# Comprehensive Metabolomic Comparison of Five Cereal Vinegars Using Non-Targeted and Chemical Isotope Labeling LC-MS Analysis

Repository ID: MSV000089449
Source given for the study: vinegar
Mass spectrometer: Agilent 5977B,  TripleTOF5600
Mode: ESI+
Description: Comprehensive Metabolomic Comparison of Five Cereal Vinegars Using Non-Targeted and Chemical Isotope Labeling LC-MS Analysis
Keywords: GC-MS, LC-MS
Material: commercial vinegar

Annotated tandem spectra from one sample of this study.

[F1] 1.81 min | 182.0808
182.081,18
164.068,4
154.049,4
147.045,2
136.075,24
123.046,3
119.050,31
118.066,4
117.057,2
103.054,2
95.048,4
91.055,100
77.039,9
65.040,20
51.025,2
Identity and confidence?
Level 2: Tyrosine | C9H11NO3 | [M+H]+ | NC(Cc1ccc(O)cc1)C(=O)O Isomers are not excluded.
Peaks:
  182.081 C9H12NO3+ precursor
  147.045 C9H7O2+
  136.075 C8H10NO+ tyrosine immonium
  119.050 C8H7O+
  118.066 C8H8N+
  103.054 C8H7+
  95.048 C6H7O+
  91.055 C7H7+ benzyl/tropylium
  77.039 C6H5+ phenyl

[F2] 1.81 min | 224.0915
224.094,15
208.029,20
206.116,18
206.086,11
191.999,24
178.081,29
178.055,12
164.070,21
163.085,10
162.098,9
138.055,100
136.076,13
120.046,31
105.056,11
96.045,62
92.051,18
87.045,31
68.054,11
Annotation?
Composition C11H14NO4+; not identified further.
Peaks:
  224.094 C11H14NO4+ precursor
  164.070 C9H10NO2+
  138.055 C7H8NO2+
  136.076 C8H10NO+
  96.045 C5H6NO+
  92.051 C6H6N+
  87.045 C4H7O2+

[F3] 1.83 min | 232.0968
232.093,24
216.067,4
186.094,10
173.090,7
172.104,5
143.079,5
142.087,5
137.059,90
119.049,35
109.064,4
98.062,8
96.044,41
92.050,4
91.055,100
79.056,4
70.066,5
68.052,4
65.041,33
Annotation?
Composition C13H14NO3+; not identified further.
Peaks:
  216.067 C12H10NO3+
  137.059 C8H9O2+
  119.049 C8H7O+
  109.064 C7H9O+
  96.044 C5H6NO+
  91.055 C7H7+
  70.066 C4H8N+

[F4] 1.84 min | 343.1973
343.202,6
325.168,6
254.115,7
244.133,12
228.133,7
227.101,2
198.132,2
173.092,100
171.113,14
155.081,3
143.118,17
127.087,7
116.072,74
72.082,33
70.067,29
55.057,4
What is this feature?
C15H27N4O5+; most likely C15H26N4O5 as [M+H]+. No structure assigned.
Peaks:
  343.202 C15H27N4O5+ precursor
  254.115 C11H16N3O4+
  228.133 C10H18N3O3+
  173.092 C7H13N2O3+
  171.113 C8H15N2O2+
  143.118 C7H15N2O+
  127.087 C6H11N2O+
  116.072 C5H10NO2+

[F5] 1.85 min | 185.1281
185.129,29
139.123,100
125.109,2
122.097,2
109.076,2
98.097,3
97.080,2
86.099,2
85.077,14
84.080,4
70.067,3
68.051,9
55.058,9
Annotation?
C9H17N2O2+; most likely C9H16N2O2 as [M+H]+. No structure assigned.
Possible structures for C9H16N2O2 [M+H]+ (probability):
  2-(3-cyanopropylamino)-3-methylbutanoic acid, CC(C)C(NCCCC#N)C(=O)O 46%
  none of these 54%
Peaks:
  185.129 C9H17N2O2+ precursor
  139.123 C8H15N2+
  85.077 C4H9N2+
